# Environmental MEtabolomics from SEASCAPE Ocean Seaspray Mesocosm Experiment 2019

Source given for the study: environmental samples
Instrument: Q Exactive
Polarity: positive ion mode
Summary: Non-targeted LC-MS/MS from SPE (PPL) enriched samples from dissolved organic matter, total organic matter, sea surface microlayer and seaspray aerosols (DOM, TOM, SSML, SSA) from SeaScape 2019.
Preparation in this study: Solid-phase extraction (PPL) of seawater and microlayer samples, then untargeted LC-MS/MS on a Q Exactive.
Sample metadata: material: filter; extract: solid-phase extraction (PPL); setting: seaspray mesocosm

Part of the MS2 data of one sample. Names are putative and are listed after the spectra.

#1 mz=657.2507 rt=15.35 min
541.1669 100.00 C26H30NaO11+
657.2510 40.99 C32H42NaO13+ precursor
542.1696 17.43
375.1407 15.23 C18H24NaO7+
403.1728 11.76 C20H28NaO7+
305.0997 11.63 C14H18NaO6+
277.0684 8.80 C12H14NaO6+
171.0045 3.09
#2 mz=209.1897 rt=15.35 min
209.1897 100.00 C14H25O+ precursor
153.1270 20.29 C10H17O+ (C4H8 lost)
135.1166 14.75 C10H15+ (C4H10O lost)
167.1426 12.90 C11H19O+ (C3H6 lost)
125.0958 10.69 C8H13O+ (C6H12 lost)
95.0852 9.48 C7H11+
85.1007 7.93 C6H13+
109.1009 6.62 C8H13+
83.0851 5.99 C6H11+
107.0851 5.40 C8H11+
121.1007 4.98 C9H13+ (C5H12O lost)
191.1793 3.99 C14H23+ (H2O lost)
111.0800 3.93 C7H11O+ (C7H14 lost)
123.1164 3.63 C9H15+ (C5H10O lost)
149.1317 3.11 C11H17+ (C3H8O lost)
139.1113 3.09 C9H15O+ (C5H10 lost)
97.0645 2.86 C6H9O+
109.0647 2.49 C7H9O+
151.1111 2.33 C10H15O+ (C4H10 lost)
83.0483 1.86 C5H7O+
181.0992 1.81
57.0694 1.80 C4H9+
#3 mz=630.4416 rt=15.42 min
131.0701 100.00 C6H11O3+
59.0489 47.58 C3H7O+
117.0908 12.03 C6H13O2+
103.0751 11.03 C5H11O2+
117.0543 6.46 C5H9O3+
132.0731 3.14
#4 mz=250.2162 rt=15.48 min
208.2057 100.00 C14H26N+ (C2H2O lost)
250.2161 51.66 C16H28NO+ precursor
138.0911 24.43 C8H12NO+
135.1166 22.56 C10H15+
191.1792 14.64 C14H23+ (C2H5NO lost)
152.1432 7.88 C10H18N+ (C6H10O lost)
209.1898 4.77 C14H25O+ (C2H3N lost)
107.0853 4.35 C8H11+
121.1010 4.10 C9H13+
149.1323 3.86
#5 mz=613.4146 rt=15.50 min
131.0700 100.00 C6H11O3+
59.0489 68.12 C3H7O+
103.0750 13.81 C5H11O2+
117.0908 8.47 C6H13O2+
207.0651 7.34 C11H11O4+
149.0233 6.41 C8H5O3+
323.1472 4.53
#6 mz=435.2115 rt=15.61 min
335.1231 100.00 C12H25NaO7P+
155.0679 85.79 C6H12NaO3+
146.9818 84.91 C2H5NaO4P+
235.0342 72.02 C6H13NaO6P+
435.2120 50.10 C18H37NaO8P+ precursor
217.0236 14.78 C6H11NaO5P+
265.0811 14.64
164.9924 13.98 C2H7NaO5P+
336.1263 9.40
221.0551 8.02 C6H15NaO5P+
203.0444 7.76 C6H13NaO4P+
321.1437 6.40 C12H27NaO6P+
156.0709 3.68
236.0381 3.34
#7 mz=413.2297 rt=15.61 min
143.0102 100.00 C2H8O5P+
149.0235 84.49 C8H5O3+
98.9841 69.13 H4O4P+
231.0815 55.51
355.2433 43.09
71.0484 40.29 C4H7O+
243.0985 36.31 C8H20O6P+
199.0710 33.36
101.0951 31.33 C6H13O+
83.0848 30.65 C6H11+
133.1001 29.50 C10H13+
161.0948 27.85 C11H13O+
95.0849 25.90 C7H11+
121.0642 21.08 C8H9O+
213.1276 19.50 C15H17O+
81.0688 19.42 C6H9+
396.3013 18.92
118.0016 18.64
135.1168 18.44 C10H15+
57.0696 18.01 C4H9+
293.7788 17.89
147.1167 17.78 C11H15+
#8 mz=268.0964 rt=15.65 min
268.0970 100.00 C16H14NO3+ precursor
212.1071 13.89 C14H14NO+ (C2O2 lost)
240.1021 2.49 C15H14NO2+ (CO lost)
213.1104 1.98
184.1120 1.42 C13H14N+ (C3O3 lost)
#9 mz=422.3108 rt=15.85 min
115.0751 100.00 C6H11O2+
57.0333 81.54 C3H5O+
157.1221 63.57 C9H17O2+
99.0802 29.39 C6H11O+
97.0645 24.39 C6H9O+
81.0696 15.99 C6H9+
59.0489 11.47 C3H7O+
75.0439 6.62 C3H7O2+
69.0696 4.37 C5H9+
101.0957 3.96
#10 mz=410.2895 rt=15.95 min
73.0646 100.00 C4H9O+
320.2219 23.17 C19H30NO3+ (C4H10O2 lost)
201.1637 19.25 C15H21+
236.2007 19.18 C15H26NO+
145.1012 14.51 C11H13+
262.1798 13.88 C16H24NO2+
175.1480 13.68 C13H19+
161.1325 13.16 C12H17+
244.1692 12.62
131.1066 11.94 C7H15O2+
193.1586 9.67 C13H21O+
133.1010 8.14 C10H13+
105.0697 7.79 C8H9+
135.1166 6.41 C10H15+
219.1744 5.46 C15H23O+
159.1169 5.13 C12H15+
102.0546 4.40 C4H8NO2+
149.1168 4.38 C7H17O3+
119.0853 4.37 C9H11+
163.1120 3.70
107.0853 3.08
#11 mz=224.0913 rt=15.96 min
196.0602 100.00 C9H10NO4+ (C2H4 lost)
224.0914 53.86 C11H14NO4+ precursor
#12 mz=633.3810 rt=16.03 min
561.3602 100.00 C27H54NaO10+ (C3H4O2 lost)
633.3815 43.43 C30H58NaO12+ precursor
562.3630 13.18

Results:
1 (657.2507): Likely formula C32H42O13 ([M+Na]+, ion C32H42NaO13+).
2 (209.1897): The ion is C14H25O+. Confidence 1.00.
Structure candidates for C14H26O2 [M+H-H2O]+, most likely first: 0.30 2,4,7,9-Tetramethyl-5-decyne-4,7-diol, CC(C)CC(C)(O)C#CC(C)(O)CC(C)C; 0.70 something else
3 (630.4416): Likely formula C30H60O12 ([M+NH4]+, ion C30H64NO12+). Confidence 0.96.
Structure candidates for C30H60O12 [M+NH4]+, most likely first: 0.11 CC(O)COC(C)COC(C)COC(C)COC(C)COC(C)COC(C)COC(C)COC(C)COC(C)C(=O)O (in silico); 0.04 CC(O)COC(C)COC(C)COC(C)COC(C)COC(C)COC(C)COC(C)COC(C)COCCC(=O)O; 0.85 something else
4 (250.2162): The ion is C16H28NO+.
5 (613.4146): The ion is C30H61O12+. This ion alone may not settle the call.
6 (435.2115): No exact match. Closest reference: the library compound, CCCCOCCOP(=O)(OCCOCCCC)OCCOCCC(C)O ([M+Na]+ 437.2275), shifted by -2.0157 (-H2). That gives C18H37O8P ([M+Na]+). Likely change: two fewer hydrogens (one more ring or double bond).
7 (413.2297): Likely formula C18H37O8P ([M+H]+, ion C18H38O8P+). Class: Organic phosphoric acids and derivatives. This ion alone may not settle the call. Confidence 0.92.
8 (268.0964): The ion is C16H14NO3+. Class: Coumarins and derivatives. Confidence 0.99.
Structure candidates for C16H15NO4 [M+H-H2O]+, most likely first: 0.30 Coumarin 343, O=C(O)c1cc2cc3c4c(c2oc1=O)CCCN4CCC3; 0.70 something else
9 (422.3108): Likely formula C21H40O7 ([M+NH4]+, ion C21H44NO7+).
10 (410.2895): The ion is C23H40NO5+.
11 (224.0913): The ion is C11H14NO4+. Confidence 1.00.
12 (633.3810): Likely formula C30H58O12 ([M+Na]+, ion C30H58NaO12+). This ion alone may not settle the call.
